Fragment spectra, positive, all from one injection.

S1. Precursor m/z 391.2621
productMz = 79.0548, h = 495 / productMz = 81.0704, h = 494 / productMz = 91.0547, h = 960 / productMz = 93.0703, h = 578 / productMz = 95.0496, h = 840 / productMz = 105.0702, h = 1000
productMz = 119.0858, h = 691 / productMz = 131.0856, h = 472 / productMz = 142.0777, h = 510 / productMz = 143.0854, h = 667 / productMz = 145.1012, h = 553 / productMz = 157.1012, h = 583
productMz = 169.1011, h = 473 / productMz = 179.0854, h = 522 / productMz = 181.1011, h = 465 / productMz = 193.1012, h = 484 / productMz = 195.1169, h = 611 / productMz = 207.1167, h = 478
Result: Composition C27H35O2+; not identified further. This ion alone may not settle the call. Confidence 0.94. RT 935 s.
Annotated peaks: 79.0548: C6H7+ | 81.0704: C6H9+ | 91.0547: C7H7+ | 93.0703: C7H9+ | 95.0496: C6H7O+ | 105.0702: C8H9+ | 119.0858: C9H11+ | 131.0856: C10H11+ | 142.0777: C11H10+• | 143.0854: C11H11+ | 145.1012: C11H13+ | 157.1012: C12H13+ | 169.1011: C13H13+ | 179.0854: C14H11+ | 181.1011: C14H13+ | 193.1012: C15H13+ | 195.1169: C15H15+ | 207.1167: C16H15+

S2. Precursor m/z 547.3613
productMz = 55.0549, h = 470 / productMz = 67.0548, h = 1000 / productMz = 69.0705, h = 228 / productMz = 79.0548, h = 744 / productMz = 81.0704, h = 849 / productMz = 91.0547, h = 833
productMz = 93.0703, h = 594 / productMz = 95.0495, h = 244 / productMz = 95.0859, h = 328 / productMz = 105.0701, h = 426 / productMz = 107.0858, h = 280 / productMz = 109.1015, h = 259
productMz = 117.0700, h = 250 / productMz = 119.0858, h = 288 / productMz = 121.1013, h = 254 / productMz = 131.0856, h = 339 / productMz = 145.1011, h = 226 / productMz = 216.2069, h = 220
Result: Composition C32H51O7+; not identified further. This ion alone may not settle the call. Confidence 0.92. RT 897 s.
Annotated peaks: 55.0549: C4H7+ | 67.0548: C5H7+ | 69.0705: C5H9+ | 79.0548: C6H7+ | 81.0704: C6H9+ | 91.0547: C7H7+ | 93.0703: C7H9+ | 95.0495: C6H7O+ | 95.0859: C7H11+ | 105.0701: C8H9+ | 107.0858: C8H11+ | 109.1015: C8H13+ | 117.0700: C9H9+ | 119.0858: C9H11+ | 121.1013: C9H13+ | 131.0856: C10H11+ | 145.1011: C11H13+

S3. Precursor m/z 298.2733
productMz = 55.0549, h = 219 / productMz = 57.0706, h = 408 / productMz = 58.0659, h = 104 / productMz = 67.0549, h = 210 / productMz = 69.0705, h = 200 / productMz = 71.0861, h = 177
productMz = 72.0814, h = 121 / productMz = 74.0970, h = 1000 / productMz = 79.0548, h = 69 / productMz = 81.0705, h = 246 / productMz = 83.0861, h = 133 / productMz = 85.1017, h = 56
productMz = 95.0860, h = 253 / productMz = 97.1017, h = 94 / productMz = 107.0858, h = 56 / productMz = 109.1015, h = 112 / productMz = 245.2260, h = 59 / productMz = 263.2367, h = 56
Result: Composition C18H36NO2+; not identified further. Confidence 1.00. RT 910 s.
Annotated peaks: 55.0549: C4H7+ | 57.0706: C4H9+ | 67.0549: C5H7+ | 69.0705: C5H9+ | 71.0861: C5H11+ | 79.0548: C6H7+ | 81.0705: C6H9+ | 83.0861: C6H11+ | 85.1017: C6H13+ | 95.0860: C7H11+ | 97.1017: C7H13+ | 107.0858: C8H11+ | 109.1015: C8H13+ | 245.2260: C18H29+ (loss of 2 H2O + NH3) | 263.2367: C18H31O+ (loss of H2O + NH3)

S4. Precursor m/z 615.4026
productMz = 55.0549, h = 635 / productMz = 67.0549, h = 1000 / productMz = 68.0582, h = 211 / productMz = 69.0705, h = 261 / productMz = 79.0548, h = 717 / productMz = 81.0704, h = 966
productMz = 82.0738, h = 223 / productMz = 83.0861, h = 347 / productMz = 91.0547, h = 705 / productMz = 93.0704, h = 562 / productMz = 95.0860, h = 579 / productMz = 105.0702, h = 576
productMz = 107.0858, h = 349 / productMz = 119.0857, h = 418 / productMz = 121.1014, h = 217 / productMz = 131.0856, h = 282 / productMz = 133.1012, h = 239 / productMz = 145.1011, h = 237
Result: Composition C40H55O5+; not identified further. This ion alone may not settle the call. Confidence 0.94. RT 939 s.
Annotated peaks: 55.0549: C4H7+ | 67.0549: C5H7+ | 69.0705: C5H9+ | 79.0548: C6H7+ | 81.0704: C6H9+ | 83.0861: C6H11+ | 91.0547: C7H7+ | 93.0704: C7H9+ | 95.0860: C7H11+ | 105.0702: C8H9+ | 107.0858: C8H11+ | 119.0857: C9H11+ | 121.1014: C9H13+ | 131.0856: C10H11+ | 133.1012: C10H13+ | 145.1011: C11H13+

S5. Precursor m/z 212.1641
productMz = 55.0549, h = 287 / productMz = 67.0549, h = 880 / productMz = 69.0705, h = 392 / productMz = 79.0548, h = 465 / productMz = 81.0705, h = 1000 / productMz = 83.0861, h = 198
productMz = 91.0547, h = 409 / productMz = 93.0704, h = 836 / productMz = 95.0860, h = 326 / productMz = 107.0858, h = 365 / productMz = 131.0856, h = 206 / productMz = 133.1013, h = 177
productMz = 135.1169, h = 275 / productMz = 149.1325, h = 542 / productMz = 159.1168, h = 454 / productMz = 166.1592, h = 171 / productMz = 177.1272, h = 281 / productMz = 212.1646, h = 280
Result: Composition C12H22NO2+; not identified further. Confidence 1.00. RT 937 s.
Annotated peaks: 55.0549: C4H7+ | 67.0549: C5H7+ | 69.0705: C5H9+ | 79.0548: C6H7+ | 81.0705: C6H9+ | 83.0861: C6H11+ | 91.0547: C7H7+ | 93.0704: C7H9+ | 95.0860: C7H11+ | 107.0858: C8H11+ | 131.0856: C10H11+ (loss of C2H11NO2) | 133.1013: C10H13+ (loss of C2H9NO2) | 135.1169: C10H15+ (loss of C2H7NO2) | 149.1325: C11H17+ (loss of CH5NO2) | 159.1168: C12H15+ (loss of 2 H2O + NH3) | 166.1592: C11H20N+ (loss of CH2O2) | 177.1272: C12H17O+ (loss of H2O + NH3) | 212.1646: precursor

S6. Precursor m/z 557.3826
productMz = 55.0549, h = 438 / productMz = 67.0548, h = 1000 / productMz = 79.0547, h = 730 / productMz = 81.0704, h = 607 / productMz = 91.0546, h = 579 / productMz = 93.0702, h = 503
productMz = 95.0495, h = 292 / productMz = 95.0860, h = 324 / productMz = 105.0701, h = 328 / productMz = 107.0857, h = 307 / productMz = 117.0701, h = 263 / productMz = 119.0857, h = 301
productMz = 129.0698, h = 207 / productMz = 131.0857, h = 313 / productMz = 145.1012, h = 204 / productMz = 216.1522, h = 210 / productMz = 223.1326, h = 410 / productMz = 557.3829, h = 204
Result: Composition C34H53O6+; not identified further. Confidence 0.96. RT 889 s.
Annotated peaks: 55.0549: C4H7+ | 67.0548: C5H7+ | 79.0547: C6H7+ | 81.0704: C6H9+ | 91.0546: C7H7+ | 93.0702: C7H9+ | 95.0495: C6H7O+ | 95.0860: C7H11+ | 105.0701: C8H9+ | 107.0857: C8H11+ | 117.0701: C9H9+ | 119.0857: C9H11+ | 129.0698: C10H9+ | 131.0857: C10H11+ | 145.1012: C11H13+ | 216.1522: C15H20O+• | 223.1326: C13H19O3+ | 557.3829: precursor

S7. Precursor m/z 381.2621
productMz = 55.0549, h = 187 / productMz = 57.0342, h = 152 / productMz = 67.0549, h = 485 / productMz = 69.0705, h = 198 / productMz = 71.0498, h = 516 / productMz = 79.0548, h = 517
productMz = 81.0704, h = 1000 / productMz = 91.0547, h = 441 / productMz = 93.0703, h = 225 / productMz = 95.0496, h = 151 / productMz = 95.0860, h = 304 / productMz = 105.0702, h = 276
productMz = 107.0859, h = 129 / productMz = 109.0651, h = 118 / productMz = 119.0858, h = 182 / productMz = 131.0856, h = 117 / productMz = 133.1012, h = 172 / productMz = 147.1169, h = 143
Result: Composition C22H37O5+; not identified further. Confidence 0.99. RT 882 s.
Annotated peaks: 55.0549: C4H7+ | 57.0342: C3H5O+ | 67.0549: C5H7+ | 69.0705: C5H9+ | 71.0498: C4H7O+ | 79.0548: C6H7+ | 81.0704: C6H9+ | 91.0547: C7H7+ | 93.0703: C7H9+ | 95.0496: C6H7O+ | 95.0860: C7H11+ | 105.0702: C8H9+ | 107.0859: C8H11+ | 109.0651: C7H9O+ | 119.0858: C9H11+ | 131.0856: C10H11+ | 133.1012: C10H13+ | 147.1169: C11H15+

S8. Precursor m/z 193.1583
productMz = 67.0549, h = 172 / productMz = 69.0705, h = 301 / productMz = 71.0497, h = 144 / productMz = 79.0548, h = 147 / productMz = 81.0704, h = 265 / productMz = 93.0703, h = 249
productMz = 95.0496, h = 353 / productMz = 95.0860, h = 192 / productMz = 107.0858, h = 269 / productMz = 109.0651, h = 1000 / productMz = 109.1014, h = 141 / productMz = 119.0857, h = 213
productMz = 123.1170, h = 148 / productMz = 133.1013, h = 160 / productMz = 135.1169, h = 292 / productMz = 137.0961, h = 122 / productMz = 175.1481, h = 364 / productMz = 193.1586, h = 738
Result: Composition C13H21O+; not identified further. Confidence 1.00. RT 876 s.
Ranked candidates for C13H20O [M+H]+: 0.39 Ionone, CC(=O)C=CC1C(C)=CCCC1(C)C | 0.10 pseudoionone, CC(=O)C=CC=C(C)CCC=C(C)C | 0.04 7-methyl-4-propan-2-yl-1,3,3a,4,5,7a-hexahydroinden-2-one, CC1=CCC(C(C)C)C2CC(=O)CC12 | 0.47 something else
Annotated peaks: 67.0549: C5H7+ | 69.0705: C5H9+ | 71.0497: C4H7O+ | 79.0548: C6H7+ | 81.0704: C6H9+ | 93.0703: C7H9+ | 95.0496: C6H7O+ (loss of C7H14) | 95.0860: C7H11+ (loss of C6H10O) | 107.0858: C8H11+ (loss of C5H10O) | 109.0651: C7H9O+ (loss of C6H12) | 109.1014: C8H13+ (loss of C5H8O) | 119.0857: C9H11+ (loss of C4H10O) | 123.1170: C9H15+ (loss of C4H6O) | 133.1013: C10H13+ (loss of C3H8O) | 135.1169: C10H15+ (loss of C3H6O) | 137.0961: C9H13O+ (loss of C4H8) | 175.1481: C13H19+ (loss of H2O) | 193.1586: precursor

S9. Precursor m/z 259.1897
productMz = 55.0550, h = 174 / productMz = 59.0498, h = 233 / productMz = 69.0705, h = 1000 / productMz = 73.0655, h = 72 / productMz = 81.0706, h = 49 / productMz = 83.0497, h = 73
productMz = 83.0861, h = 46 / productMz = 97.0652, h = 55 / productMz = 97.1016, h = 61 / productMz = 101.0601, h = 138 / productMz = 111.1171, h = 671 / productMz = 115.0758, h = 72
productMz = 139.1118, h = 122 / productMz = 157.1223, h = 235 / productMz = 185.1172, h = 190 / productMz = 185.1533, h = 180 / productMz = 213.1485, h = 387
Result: C14H27O4+; most likely C14H26O4 as [M+H]+. No structure assigned. Confidence 0.99. RT 886 s.
Annotated peaks: 55.0550: C4H7+ | 59.0498: C3H7O+ | 69.0705: C5H9+ | 73.0655: C4H9O+ | 81.0706: C6H9+ | 83.0497: C5H7O+ | 83.0861: C6H11+ | 97.0652: C6H9O+ | 97.1016: C7H13+ | 101.0601: C5H9O2+ | 111.1171: C8H15+ | 115.0758: C6H11O2+ | 139.1118: C9H15O+ | 157.1223: C9H17O2+ | 185.1172: C10H17O3+ (loss of C4H10O) | 185.1533: C11H21O2+ (loss of C3H6O2) | 213.1485: C12H21O3+ (loss of C2H6O)

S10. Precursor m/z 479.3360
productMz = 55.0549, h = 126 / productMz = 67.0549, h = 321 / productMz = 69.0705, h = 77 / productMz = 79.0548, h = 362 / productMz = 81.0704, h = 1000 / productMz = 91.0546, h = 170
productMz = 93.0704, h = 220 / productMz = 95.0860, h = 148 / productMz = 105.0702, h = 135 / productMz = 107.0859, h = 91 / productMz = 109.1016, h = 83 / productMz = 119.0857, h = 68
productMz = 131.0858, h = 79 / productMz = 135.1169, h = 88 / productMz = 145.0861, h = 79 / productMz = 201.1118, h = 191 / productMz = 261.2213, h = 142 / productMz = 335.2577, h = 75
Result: Composition C28H47O6+; not identified further. Confidence 1.00. RT 924 s.
Annotated peaks: 55.0549: C4H7+ | 67.0549: C5H7+ | 69.0705: C5H9+ | 79.0548: C6H7+ | 81.0704: C6H9+ | 91.0546: C7H7+ | 93.0704: C7H9+ | 95.0860: C7H11+ | 105.0702: C8H9+ | 107.0859: C8H11+ | 109.1016: C8H13+ | 119.0857: C9H11+ | 131.0858: C10H11+ | 135.1169: C10H15+ | 145.0861: C7H13O3+ | 201.1118: C10H17O4+ | 261.2213: C18H29O+ | 335.2577: C21H35O3+

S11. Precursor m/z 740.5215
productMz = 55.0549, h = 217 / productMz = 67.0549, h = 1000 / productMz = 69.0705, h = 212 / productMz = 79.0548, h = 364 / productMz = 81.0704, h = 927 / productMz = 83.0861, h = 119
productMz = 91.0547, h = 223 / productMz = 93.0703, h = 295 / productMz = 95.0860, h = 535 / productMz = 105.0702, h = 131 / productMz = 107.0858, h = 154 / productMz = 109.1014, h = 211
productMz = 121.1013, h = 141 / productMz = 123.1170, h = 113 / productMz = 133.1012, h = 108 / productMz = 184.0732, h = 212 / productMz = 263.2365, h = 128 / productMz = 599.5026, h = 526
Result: Composition C41H75NO8P+; not identified further. Confidence 0.99. RT 896 s.
Annotated peaks: 55.0549: C4H7+ | 67.0549: C5H7+ | 69.0705: C5H9+ | 79.0548: C6H7+ | 81.0704: C6H9+ | 83.0861: C6H11+ | 91.0547: C7H7+ | 93.0703: C7H9+ | 95.0860: C7H11+ | 105.0702: C8H9+ | 107.0858: C8H11+ | 109.1014: C8H13+ | 121.1013: C9H13+ | 123.1170: C9H15+ | 133.1012: C10H13+ | 184.0732: C5H15NO4P+ | 599.5026: C39H67O4+

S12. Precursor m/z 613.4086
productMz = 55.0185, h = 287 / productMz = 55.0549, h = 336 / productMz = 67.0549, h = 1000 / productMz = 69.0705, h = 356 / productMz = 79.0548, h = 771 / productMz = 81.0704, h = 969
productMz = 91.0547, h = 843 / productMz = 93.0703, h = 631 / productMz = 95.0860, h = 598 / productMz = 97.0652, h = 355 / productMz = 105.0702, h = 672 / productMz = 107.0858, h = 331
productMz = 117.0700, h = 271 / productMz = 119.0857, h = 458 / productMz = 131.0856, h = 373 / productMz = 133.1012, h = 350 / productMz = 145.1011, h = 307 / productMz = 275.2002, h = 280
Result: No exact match. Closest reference: carbenoxolone, CC1(C(=O)O)CCC2(C)CCC3(C)C(=CC(=O)C4C5(C)CCC(OC(=O)CCC(=O)O)C(C)(C)C5CCC43C)C2C1 ([M+H]+ 571.3629), shifted by +42.0470 (+C3H6). (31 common, 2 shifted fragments) Ion C37H57O7+, neutral C37H56O7. The scaffold is a hypothesis. RT 895 s.
Annotated peaks: 55.0185: C3H3O+ | 55.0549: C4H7+ | 67.0549: C5H7+ | 69.0705: C5H9+ | 79.0548: C6H7+ | 81.0704: C6H9+ | 91.0547: C7H7+ | 93.0703: C7H9+ | 95.0860: C7H11+ | 97.0652: C6H9O+ | 105.0702: C8H9+ | 107.0858: C8H11+ | 119.0857: C9H11+ | 131.0856: C10H11+ | 133.1012: C10H13+ | 145.1011: C11H13+

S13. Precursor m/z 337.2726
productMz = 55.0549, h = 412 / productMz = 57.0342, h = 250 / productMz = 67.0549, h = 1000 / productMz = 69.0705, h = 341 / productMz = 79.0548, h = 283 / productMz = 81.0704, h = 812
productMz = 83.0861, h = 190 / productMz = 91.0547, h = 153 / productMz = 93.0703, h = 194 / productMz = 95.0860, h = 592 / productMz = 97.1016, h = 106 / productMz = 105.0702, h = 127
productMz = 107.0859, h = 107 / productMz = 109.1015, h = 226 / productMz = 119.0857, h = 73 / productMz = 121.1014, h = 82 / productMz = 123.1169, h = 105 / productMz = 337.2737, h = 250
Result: [M+H-H2O]+ of MG 18:2, C21H38O4. Confidence 0.91. RT 886 s.
Annotated peaks: 55.0549: C4H7+ | 57.0342: C3H5O+ | 67.0549: C5H7+ | 69.0705: C5H9+ | 79.0548: C6H7+ | 81.0704: C6H9+ | 83.0861: C6H11+ | 91.0547: C7H7+ | 93.0703: C7H9+ | 95.0860: C7H11+ | 97.1016: C7H13+ | 105.0702: C8H9+ | 107.0859: C8H11+ | 109.1015: C8H13+ | 119.0857: C9H11+ | 121.1014: C9H13+ | 123.1169: C9H15+ | 337.2737: precursor

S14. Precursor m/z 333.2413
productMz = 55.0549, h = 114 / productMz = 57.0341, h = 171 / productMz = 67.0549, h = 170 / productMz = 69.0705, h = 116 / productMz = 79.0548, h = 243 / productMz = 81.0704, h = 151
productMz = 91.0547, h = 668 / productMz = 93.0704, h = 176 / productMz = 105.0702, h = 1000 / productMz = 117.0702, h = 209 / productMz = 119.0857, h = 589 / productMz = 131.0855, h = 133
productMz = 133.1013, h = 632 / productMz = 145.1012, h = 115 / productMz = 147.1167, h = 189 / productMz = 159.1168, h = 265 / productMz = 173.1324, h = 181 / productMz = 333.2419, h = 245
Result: Composition C21H33O3+; not identified further. Confidence 0.99. RT 935 s.
Annotated peaks: 55.0549: C4H7+ | 57.0341: C3H5O+ | 67.0549: C5H7+ | 69.0705: C5H9+ | 79.0548: C6H7+ | 81.0704: C6H9+ | 91.0547: C7H7+ | 93.0704: C7H9+ | 105.0702: C8H9+ | 117.0702: C9H9+ | 119.0857: C9H11+ | 131.0855: C10H11+ | 133.1013: C10H13+ | 145.1012: C11H13+ | 147.1167: C11H15+ | 159.1168: C12H15+ | 173.1324: C13H17+ | 333.2419: precursor

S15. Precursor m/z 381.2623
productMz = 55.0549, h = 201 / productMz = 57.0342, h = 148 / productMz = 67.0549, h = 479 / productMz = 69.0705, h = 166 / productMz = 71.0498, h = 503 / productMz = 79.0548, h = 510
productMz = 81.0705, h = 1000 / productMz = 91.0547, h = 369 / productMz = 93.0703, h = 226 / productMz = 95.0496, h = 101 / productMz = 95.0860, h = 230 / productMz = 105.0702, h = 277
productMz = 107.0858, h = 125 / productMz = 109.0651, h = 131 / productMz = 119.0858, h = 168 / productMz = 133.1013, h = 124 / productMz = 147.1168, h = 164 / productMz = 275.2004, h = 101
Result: Composition C22H37O5+; not identified further. Confidence 0.99. RT 921 s.
Annotated peaks: 55.0549: C4H7+ | 57.0342: C3H5O+ | 67.0549: C5H7+ | 69.0705: C5H9+ | 71.0498: C4H7O+ | 79.0548: C6H7+ | 81.0705: C6H9+ | 91.0547: C7H7+ | 93.0703: C7H9+ | 95.0496: C6H7O+ | 95.0860: C7H11+ | 105.0702: C8H9+ | 107.0858: C8H11+ | 109.0651: C7H9O+ | 119.0858: C9H11+ | 133.1013: C10H13+ | 147.1168: C11H15+ | 275.2004: C18H27O2+

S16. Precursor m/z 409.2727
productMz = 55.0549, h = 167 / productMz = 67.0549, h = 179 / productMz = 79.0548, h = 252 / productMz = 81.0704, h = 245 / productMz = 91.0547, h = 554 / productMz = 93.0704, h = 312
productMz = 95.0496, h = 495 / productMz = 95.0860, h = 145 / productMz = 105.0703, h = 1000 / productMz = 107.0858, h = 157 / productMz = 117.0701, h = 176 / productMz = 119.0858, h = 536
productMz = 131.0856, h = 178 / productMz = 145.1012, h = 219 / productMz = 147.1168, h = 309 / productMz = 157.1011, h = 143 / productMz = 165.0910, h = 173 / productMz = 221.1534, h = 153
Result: Composition C27H37O3+; not identified further. Confidence 0.99. RT 934 s.
Annotated peaks: 55.0549: C4H7+ | 67.0549: C5H7+ | 79.0548: C6H7+ | 81.0704: C6H9+ | 91.0547: C7H7+ | 93.0704: C7H9+ | 95.0496: C6H7O+ | 95.0860: C7H11+ | 105.0703: C8H9+ | 107.0858: C8H11+ | 117.0701: C9H9+ | 119.0858: C9H11+ | 131.0856: C10H11+ | 145.1012: C11H13+ | 147.1168: C11H15+ | 157.1011: C12H13+ | 165.0910: C10H13O2+ | 221.1534: C14H21O2+

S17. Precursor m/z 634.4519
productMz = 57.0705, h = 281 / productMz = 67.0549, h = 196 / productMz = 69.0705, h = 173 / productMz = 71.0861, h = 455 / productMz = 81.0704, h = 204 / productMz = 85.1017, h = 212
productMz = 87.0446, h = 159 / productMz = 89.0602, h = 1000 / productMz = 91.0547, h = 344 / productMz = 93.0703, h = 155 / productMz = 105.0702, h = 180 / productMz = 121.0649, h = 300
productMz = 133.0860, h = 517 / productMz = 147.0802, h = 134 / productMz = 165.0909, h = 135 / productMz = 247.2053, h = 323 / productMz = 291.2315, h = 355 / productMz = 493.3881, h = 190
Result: Level 3: C33H60O10 | [M+NH4]+ | Nonoxynol-9 or isomer | CCCCCCCCCc1ccc(OCCOCCOCCOCCOCCOCCOCCOCCOCCO)cc1. RT 936 s.
Annotated peaks: 57.0705: C4H9+ | 71.0861: C5H11+ | 85.1017: C6H13+ | 87.0446: C4H7O2+ | 89.0602: C4H9O2+ | 91.0547: C7H7+ | 93.0703: C7H9+ | 121.0649: C8H9O+ | 133.0860: C6H13O3+ | 147.0802: C10H11O+ | 165.0909: C10H13O2+ | 247.2053: C17H27O+ | 291.2315: C19H31O2+

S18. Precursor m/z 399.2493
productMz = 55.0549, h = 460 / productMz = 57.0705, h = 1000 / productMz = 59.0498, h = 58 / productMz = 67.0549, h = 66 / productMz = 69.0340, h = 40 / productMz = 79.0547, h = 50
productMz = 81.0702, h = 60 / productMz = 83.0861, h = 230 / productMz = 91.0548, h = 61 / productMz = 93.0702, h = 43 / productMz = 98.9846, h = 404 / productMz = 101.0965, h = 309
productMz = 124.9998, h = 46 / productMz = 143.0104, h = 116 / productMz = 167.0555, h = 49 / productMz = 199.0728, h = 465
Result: Level 2: Tri(butoxyethyl)phosphate | C18H39O7P | [M+H]+ | C(CCC)OCCOP(=O)(OCCOCCCC)OCCOCCCC. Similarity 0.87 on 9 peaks. RT 878 s.
Annotated peaks: 55.0549: C4H7+ | 57.0705: C4H9+ | 59.0498: C3H7O+ | 83.0861: C6H11+ | 98.9846: H4O4P+ | 101.0965: C6H13O+ | 124.9998: C2H6O4P+ | 143.0104: C2H8O5P+ | 199.0728: C6H16O5P+

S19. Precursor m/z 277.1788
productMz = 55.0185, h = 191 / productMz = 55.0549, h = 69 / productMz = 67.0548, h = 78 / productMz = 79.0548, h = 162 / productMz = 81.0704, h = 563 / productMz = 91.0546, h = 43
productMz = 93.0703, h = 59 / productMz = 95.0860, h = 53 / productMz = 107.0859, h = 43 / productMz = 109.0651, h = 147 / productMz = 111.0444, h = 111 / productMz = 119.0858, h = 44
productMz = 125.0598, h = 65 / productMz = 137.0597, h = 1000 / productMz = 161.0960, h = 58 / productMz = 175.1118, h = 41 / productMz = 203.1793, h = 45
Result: Composition C17H25O3+; not identified further. Confidence 1.00. RT 906 s.
Annotated peaks: 55.0185: C3H3O+ | 55.0549: C4H7+ | 67.0548: C5H7+ | 79.0548: C6H7+ | 81.0704: C6H9+ | 91.0546: C7H7+ | 93.0703: C7H9+ | 95.0860: C7H11+ | 107.0859: C8H11+ | 109.0651: C7H9O+ | 111.0444: C6H7O2+ | 119.0858: C9H11+ | 125.0598: C7H9O2+ | 137.0597: C8H9O2+ | 161.0960: C11H13O+ | 175.1118: C12H15O+ | 203.1793: C15H23+ (loss of C2H2O3)

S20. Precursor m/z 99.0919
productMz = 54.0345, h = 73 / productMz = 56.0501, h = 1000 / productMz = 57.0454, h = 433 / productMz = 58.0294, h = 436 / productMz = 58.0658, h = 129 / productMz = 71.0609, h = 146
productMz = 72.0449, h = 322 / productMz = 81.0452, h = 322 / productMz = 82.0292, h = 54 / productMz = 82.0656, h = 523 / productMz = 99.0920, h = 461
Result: Composition C5H11N2+; not identified further. Confidence 0.99. RT 902 s.
Annotated peaks: 54.0345: C3H4N+ (loss of C2H7N) | 56.0501: C3H6N+ (loss of C2H5N) | 57.0454: C2H5N2+ (loss of C3H6) | 58.0658: C3H8N+ (loss of C2H3N) | 71.0609: C3H7N2+ (loss of C2H4) | 82.0656: C5H8N+ (loss of NH3) | 99.0920: precursor

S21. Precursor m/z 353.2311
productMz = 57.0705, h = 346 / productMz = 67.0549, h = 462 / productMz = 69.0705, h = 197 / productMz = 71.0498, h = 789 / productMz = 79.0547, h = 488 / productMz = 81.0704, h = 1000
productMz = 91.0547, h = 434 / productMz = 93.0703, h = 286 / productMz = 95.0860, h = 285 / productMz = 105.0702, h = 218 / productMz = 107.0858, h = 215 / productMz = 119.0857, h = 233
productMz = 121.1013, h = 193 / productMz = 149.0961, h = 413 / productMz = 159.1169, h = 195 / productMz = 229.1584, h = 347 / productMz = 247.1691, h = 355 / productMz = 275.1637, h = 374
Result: Composition C20H33O5+; not identified further. Confidence 0.99. RT 876 s.
Annotated peaks: 57.0705: C4H9+ | 67.0549: C5H7+ | 69.0705: C5H9+ | 71.0498: C4H7O+ | 79.0547: C6H7+ | 81.0704: C6H9+ | 91.0547: C7H7+ | 93.0703: C7H9+ | 95.0860: C7H11+ | 105.0702: C8H9+ | 107.0858: C8H11+ | 119.0857: C9H11+ | 121.1013: C9H13+ | 149.0961: C10H13O+ | 159.1169: C12H15+ | 247.1691: C16H23O2+ | 275.1637: C17H23O3+ (loss of C3H10O2)

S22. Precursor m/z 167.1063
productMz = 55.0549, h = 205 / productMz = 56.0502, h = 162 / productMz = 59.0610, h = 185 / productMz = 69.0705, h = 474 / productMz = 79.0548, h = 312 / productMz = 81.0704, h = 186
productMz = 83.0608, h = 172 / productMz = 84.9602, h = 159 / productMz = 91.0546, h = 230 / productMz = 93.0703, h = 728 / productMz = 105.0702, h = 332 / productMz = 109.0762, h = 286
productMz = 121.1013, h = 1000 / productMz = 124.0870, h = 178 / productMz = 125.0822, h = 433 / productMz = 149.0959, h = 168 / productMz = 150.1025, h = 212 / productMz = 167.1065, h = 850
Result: Composition C10H15O2+; not identified further. Confidence 1.00. RT 937 s.
Ranked candidates for C10H14O2 [M+H]+: 0.25 Nepetalactone, CC1=COC(=O)C2C(C)CCC12 | 0.16 Wine lactone, CC1=CC2OC(=O)C(C)C2CC1 | 0.11 Mintlactone, CC1=C2CCC(C)CC2OC1=O | 0.09 3,5-dimethyl-5,6,7,7a-tetrahydro-4H-1-benzofuran-2-one, CC1=C2CC(C)CCC2OC1=O | 0.39 something else
Annotated peaks: 55.0549: C4H7+ | 69.0705: C5H9+ (loss of C5H6O2) | 79.0548: C6H7+ (loss of C4H8O2) | 81.0704: C6H9+ (loss of C4H6O2) | 91.0546: C7H7+ (loss of C3H8O2) | 93.0703: C7H9+ (loss of C3H6O2) | 105.0702: C8H9+ (loss of C2H6O2) | 121.1013: C9H13+ (loss of CH2O2) | 149.0959: C10H13O+ (loss of H2O) | 167.1065: precursor

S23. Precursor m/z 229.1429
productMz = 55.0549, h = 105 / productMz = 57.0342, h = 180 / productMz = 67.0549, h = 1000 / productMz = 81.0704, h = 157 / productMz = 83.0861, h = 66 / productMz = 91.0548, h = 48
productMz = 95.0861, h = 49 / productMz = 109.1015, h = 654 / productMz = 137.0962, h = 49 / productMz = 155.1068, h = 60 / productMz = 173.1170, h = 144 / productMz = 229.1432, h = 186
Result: C12H21O4+; most likely C12H20O4 as [M+H]+. No structure assigned. Confidence 0.94. RT 887 s.
Annotated peaks: 55.0549: C4H7+ | 57.0342: C3H5O+ | 67.0549: C5H7+ | 81.0704: C6H9+ | 83.0861: C6H11+ | 91.0548: C7H7+ | 95.0861: C7H11+ | 109.1015: C8H13+ | 137.0962: C9H13O+ (loss of C3H8O3) | 155.1068: C9H15O2+ (loss of C3H6O2) | 173.1170: C9H17O3+ (loss of C3H4O) | 229.1432: precursor

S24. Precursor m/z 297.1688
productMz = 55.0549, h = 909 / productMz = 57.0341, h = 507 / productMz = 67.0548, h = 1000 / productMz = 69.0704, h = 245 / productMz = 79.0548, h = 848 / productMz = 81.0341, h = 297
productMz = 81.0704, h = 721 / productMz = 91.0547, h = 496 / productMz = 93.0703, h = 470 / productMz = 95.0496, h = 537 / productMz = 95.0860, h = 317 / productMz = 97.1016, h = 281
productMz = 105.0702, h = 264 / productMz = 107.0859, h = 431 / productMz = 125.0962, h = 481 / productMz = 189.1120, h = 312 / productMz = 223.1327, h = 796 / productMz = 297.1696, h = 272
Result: Composition C16H25O5+; not identified further. Confidence 0.94. RT 898 s.
Annotated peaks: 55.0549: C4H7+ | 57.0341: C3H5O+ | 67.0548: C5H7+ | 69.0704: C5H9+ | 79.0548: C6H7+ | 81.0341: C5H5O+ | 81.0704: C6H9+ | 91.0547: C7H7+ | 93.0703: C7H9+ | 95.0496: C6H7O+ | 95.0860: C7H11+ | 97.1016: C7H13+ | 105.0702: C8H9+ | 107.0859: C8H11+ | 125.0962: C8H13O+ | 189.1120: C9H17O4+ | 223.1327: C13H19O3+ (loss of C3H6O2) | 297.1696: precursor

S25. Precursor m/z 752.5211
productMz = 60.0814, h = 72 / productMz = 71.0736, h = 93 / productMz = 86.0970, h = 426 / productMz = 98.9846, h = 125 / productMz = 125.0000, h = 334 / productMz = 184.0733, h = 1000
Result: Level 3: PC 34:5 | C42H74NO8P | [M+H]+. Sum composition; the individual chains are not resolved. RT 933 s.
Annotated peaks: 60.0814: C3H10N+ | 86.0970: C5H12N+ | 98.9846: H4O4P+ | 125.0000: C2H6O4P+ | 184.0733: C5H15NO4P+

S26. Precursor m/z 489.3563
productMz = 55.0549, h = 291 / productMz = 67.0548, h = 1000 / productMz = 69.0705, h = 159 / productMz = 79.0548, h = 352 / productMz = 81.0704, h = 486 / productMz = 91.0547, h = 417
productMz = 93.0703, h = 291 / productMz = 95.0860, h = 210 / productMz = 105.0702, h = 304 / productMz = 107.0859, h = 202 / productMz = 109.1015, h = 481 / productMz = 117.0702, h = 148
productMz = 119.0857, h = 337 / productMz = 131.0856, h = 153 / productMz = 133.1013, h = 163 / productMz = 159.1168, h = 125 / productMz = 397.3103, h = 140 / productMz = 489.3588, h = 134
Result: Composition C30H49O5+; not identified further. Confidence 1.00. RT 884 s.
Annotated peaks: 55.0549: C4H7+ | 67.0548: C5H7+ | 69.0705: C5H9+ | 79.0548: C6H7+ | 81.0704: C6H9+ | 91.0547: C7H7+ | 93.0703: C7H9+ | 95.0860: C7H11+ | 105.0702: C8H9+ | 107.0859: C8H11+ | 109.1015: C8H13+ | 117.0702: C9H9+ | 119.0857: C9H11+ | 131.0856: C10H11+ | 133.1013: C10H13+ | 159.1168: C12H15+ | 397.3103: C27H41O2+ (loss of C3H8O3) | 489.3588: precursor

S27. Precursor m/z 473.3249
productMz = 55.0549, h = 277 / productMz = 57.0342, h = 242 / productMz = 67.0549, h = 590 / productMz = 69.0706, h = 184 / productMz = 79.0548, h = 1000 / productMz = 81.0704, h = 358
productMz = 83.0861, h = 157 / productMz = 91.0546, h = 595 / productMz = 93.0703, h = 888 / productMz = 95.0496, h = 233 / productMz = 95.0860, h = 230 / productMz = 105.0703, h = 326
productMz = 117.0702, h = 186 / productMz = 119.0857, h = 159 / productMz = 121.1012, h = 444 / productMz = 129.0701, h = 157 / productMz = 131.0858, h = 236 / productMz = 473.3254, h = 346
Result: Composition C29H45O5+; not identified further. Confidence 0.96. RT 890 s.
Annotated peaks: 55.0549: C4H7+ | 57.0342: C3H5O+ | 67.0549: C5H7+ | 69.0706: C5H9+ | 79.0548: C6H7+ | 81.0704: C6H9+ | 83.0861: C6H11+ | 91.0546: C7H7+ | 93.0703: C7H9+ | 95.0496: C6H7O+ | 95.0860: C7H11+ | 105.0703: C8H9+ | 117.0702: C9H9+ | 119.0857: C9H11+ | 121.1012: C9H13+ | 129.0701: C10H9+ | 131.0858: C10H11+ | 473.3254: precursor

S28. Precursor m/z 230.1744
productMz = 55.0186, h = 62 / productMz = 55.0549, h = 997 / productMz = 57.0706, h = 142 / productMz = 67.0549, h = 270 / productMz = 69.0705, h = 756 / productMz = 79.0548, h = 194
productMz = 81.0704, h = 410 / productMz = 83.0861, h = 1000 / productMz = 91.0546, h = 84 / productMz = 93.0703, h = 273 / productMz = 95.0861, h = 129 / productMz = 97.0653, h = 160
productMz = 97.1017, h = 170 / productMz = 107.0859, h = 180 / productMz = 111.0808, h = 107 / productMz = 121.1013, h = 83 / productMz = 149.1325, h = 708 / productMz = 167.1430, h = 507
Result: Composition C12H24NO3+; not identified further. Confidence 1.00. RT 938 s.
Annotated peaks: 55.0186: C3H3O+ | 55.0549: C4H7+ | 57.0706: C4H9+ | 67.0549: C5H7+ | 69.0705: C5H9+ | 79.0548: C6H7+ | 81.0704: C6H9+ | 83.0861: C6H11+ | 91.0546: C7H7+ | 93.0703: C7H9+ | 95.0861: C7H11+ | 97.0653: C6H9O+ | 97.1017: C7H13+ | 107.0859: C8H11+ | 111.0808: C7H11O+ | 121.1013: C9H13+ | 149.1325: C11H17+ (loss of CH7NO3) | 167.1430: C11H19O+ (loss of CH5NO2)

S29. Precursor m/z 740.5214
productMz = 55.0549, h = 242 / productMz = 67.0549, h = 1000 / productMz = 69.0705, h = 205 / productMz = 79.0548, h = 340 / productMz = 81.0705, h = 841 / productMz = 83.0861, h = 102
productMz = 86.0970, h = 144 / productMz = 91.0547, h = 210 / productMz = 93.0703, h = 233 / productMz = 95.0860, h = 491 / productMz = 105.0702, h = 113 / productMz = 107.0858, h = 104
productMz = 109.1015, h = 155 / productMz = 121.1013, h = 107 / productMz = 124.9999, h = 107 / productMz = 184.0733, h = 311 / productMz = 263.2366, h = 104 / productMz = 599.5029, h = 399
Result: Composition C41H75NO8P+; not identified further. Confidence 0.99. RT 920 s.
Annotated peaks: 55.0549: C4H7+ | 67.0549: C5H7+ | 69.0705: C5H9+ | 79.0548: C6H7+ | 81.0705: C6H9+ | 83.0861: C6H11+ | 86.0970: C5H12N+ | 91.0547: C7H7+ | 93.0703: C7H9+ | 95.0860: C7H11+ | 105.0702: C8H9+ | 107.0858: C8H11+ | 109.1015: C8H13+ | 121.1013: C9H13+ | 124.9999: C2H6O4P+ | 184.0733: C5H15NO4P+ | 263.2366: C18H31O+ | 599.5029: C39H67O4+

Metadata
Source: Arabidopsis thaliana
Instrument: Q Exactive
Sample: time: 0 h after wounding; material: leaves; extract: methanol-water (1:1); method: C18 reverse phase, positive ESI, Q Exactive; treatment: wounding; genotype: wild type (Col); setting: far-red enriched light
Data set: Athaliana WT mutant 0-6h positive mode
